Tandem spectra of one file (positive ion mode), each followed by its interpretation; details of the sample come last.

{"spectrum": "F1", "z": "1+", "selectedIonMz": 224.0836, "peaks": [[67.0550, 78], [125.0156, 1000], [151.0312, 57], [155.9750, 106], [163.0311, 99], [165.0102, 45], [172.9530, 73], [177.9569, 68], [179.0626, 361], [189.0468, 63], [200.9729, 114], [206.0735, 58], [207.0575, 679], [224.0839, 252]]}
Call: Composition C12H15ClNO+; not identified further. Class: Benzene and substituted derivatives. Retention time: 1.5 min.
Peaks: 67.0550: C5H7+; 125.0156: C7H6Cl+ loss of C5H9NO; 151.0312: C9H8Cl+ loss of C3H7NO; 163.0311: C10H8Cl+ loss of C2H7NO; 165.0102: C9H6ClO+ loss of C3H9N; 179.0626: C11H12Cl+ loss of CH3NO; 189.0468: C12H10Cl+ loss of H2O + NH3; 206.0735: C12H13ClN+ loss of H2O; 207.0575: C12H12ClO+ loss of NH3; 224.0839: C12H15ClNO+ precursor

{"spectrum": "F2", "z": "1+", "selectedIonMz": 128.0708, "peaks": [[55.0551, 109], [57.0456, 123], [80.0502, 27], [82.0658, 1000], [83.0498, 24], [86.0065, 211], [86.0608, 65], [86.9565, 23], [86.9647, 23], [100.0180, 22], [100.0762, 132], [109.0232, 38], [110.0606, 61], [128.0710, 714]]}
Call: Composition C6H10NO2+; not identified further. Retention time: 1.5 min.
Peaks: 55.0551: C4H7+ loss of C2H3NO2; 82.0658: C5H8N+ loss of CH2O2; 86.0608: C4H8NO+ loss of C2H2O; 100.0762: C5H10NO+ loss of CO; 110.0606: C6H8NO+ loss of H2O; 128.0710: C6H10NO2+ precursor

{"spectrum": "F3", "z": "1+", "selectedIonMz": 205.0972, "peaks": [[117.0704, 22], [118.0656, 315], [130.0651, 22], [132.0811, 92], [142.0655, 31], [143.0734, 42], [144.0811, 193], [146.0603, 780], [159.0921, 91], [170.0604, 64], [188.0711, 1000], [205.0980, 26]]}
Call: C11H12N2O2, seen as [M+H]+. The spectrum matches Tryptophan, C(c1c[nH]c2ccccc12)C(N)C(=O)O (MSI level 2). The spectrum does not separate it from O=C(O)CNCc1c[nH]c2ccccc12. Retention time: 1.5 min.
Peaks: 117.0704: C9H9+ loss of C2H4N2O2; 118.0656: C8H8N+ loss of C3H5NO2; 130.0651: C9H8N+ loss of C2H5NO2; 132.0811: C9H10N+ loss of C2H3NO2; 142.0655: C10H8N+ loss of CH5NO2; 144.0811: C10H10N+ loss of CH3NO2; 146.0603: C9H8NO+ loss of C2H5NO; 159.0921: C10H11N2+ loss of CH2O2; 170.0604: C11H8NO+ loss of H2O + NH3; 188.0711: C11H10NO2+ loss of NH3; 205.0980: C11H13N2O2+ precursor

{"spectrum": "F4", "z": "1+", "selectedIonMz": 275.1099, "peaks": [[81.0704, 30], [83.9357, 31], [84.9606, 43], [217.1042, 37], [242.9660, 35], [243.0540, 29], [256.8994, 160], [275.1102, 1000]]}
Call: Unassigned. Retention time: 1.5 min.

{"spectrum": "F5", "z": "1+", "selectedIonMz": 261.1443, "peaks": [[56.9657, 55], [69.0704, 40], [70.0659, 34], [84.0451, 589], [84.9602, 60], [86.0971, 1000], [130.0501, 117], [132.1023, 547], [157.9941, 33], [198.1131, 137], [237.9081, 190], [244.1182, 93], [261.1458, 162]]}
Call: [M+H]+, C11H20N2O5, C(O)(CCC(N)C(=O)O)=NC(CC(C)C)C(=O)O, gamma-Glutamylleucine [level 2] Regioisomers cannot be ruled out by MS2. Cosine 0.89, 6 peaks. Retention time: 1.5 min.
Peaks: 84.0451: C4H6NO+; 86.0971: C5H12N+; 130.0501: C5H8NO3+; 132.1023: C6H14NO2+; 198.1131: C10H16NO3+ loss of CH5NO2; 244.1182: C11H18NO5+ loss of NH3; 261.1458: C11H21N2O5+ precursor

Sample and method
Sample origin: Mus musculus
Mass spectrometer: Q Exactive Plus
Method: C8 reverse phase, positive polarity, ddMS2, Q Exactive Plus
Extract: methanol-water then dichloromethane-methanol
Treatment: influenza A virus infection
Latitude and longitude as deposited: 35.19 N, 97.44 W
Material: lung tissue
Health: influenza
Study: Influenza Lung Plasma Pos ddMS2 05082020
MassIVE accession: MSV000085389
